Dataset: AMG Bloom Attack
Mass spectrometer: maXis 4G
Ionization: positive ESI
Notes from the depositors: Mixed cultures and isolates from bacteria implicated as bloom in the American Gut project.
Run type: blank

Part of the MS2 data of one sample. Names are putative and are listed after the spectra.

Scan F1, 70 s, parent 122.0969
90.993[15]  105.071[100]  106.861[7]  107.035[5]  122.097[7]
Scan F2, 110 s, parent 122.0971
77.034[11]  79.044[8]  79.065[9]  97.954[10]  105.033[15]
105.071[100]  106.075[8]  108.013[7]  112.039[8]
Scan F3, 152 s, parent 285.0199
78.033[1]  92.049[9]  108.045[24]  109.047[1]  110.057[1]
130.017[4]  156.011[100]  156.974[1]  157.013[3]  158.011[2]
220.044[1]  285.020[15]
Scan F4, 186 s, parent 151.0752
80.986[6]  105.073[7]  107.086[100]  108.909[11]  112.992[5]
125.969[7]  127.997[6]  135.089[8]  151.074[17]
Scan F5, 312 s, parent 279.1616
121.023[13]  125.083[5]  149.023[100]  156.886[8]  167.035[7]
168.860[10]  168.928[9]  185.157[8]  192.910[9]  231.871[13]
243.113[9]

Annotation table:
F1 (122.0969): The ion is C8H12N+. (p = 0.93).
Peak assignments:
- m/z 105.071 C8H9+ (loss of NH3)
- m/z 122.097 C8H12N+ (precursor)
F2 (122.0971): The ion is C8H12N+.
Peak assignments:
- m/z 105.071 C8H9+ (loss of NH3)
F3 (285.0199): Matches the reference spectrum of Sulfachloropyridazine. Formula C10H9ClN4O2S, ion [M+H]+, structure Nc1ccc(S(=O)(=O)Nc2ccc(Cl)nn2)cc1. Could also be Sulfaclozine (Nc1ccc(S(=O)(=O)Nc2cncc(Cl)n2)cc1). (Benzenoids / Benzene and substituted derivatives).
Peak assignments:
- m/z 92.049 C6H6N+ (loss of C4H4ClN3O2S)
- m/z 108.045 C6H6NO+ (loss of C4H4ClN3OS)
- m/z 130.017 C4H5ClN3+ (loss of C6H5NO2S)
- m/z 156.011 C6H6NO2S+ (loss of C4H4ClN3)
- m/z 285.020 C10H10ClN4O2S+ (precursor)
F4 (151.0752): C9H11O2+; most likely C9H10O2 as [M+H]+. No structure assigned. (p = 0.99).
Candidates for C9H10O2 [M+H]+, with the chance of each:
- 0.45 Hydrocinnamic acid, O=C(O)CCc1ccccc1
- 0.05 3,5-dimethylbenzoic acid, Cc1cc(C)cc(C(=O)O)c1
- 0.50 other
Peak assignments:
- m/z 107.086 C8H11+ (loss of CO2)
- m/z 151.074 C9H11O2+ (precursor)
F5 (279.1616): C16H23O4+; most likely C16H22O4 as [M+H]+. No structure assigned. Class: Benzene and substituted derivatives.
Candidates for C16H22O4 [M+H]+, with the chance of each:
- 0.26 Diisobutyl phthalate, CC(C)COC(=O)c1ccccc1C(=O)OCC(C)C
- 0.06 Dibutyl phthalate, CCCCOC(=O)c1ccccc1C(=O)OCCCC
- 0.03 Octyl hydrogen phthalate, CCCCCCCCOC(=O)c1ccccc1C(=O)O
- 0.65 other
Peak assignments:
- m/z 149.023 C8H5O3+ (loss of C8H18O)
- m/z 167.035 C8H7O4+ (loss of C8H16)
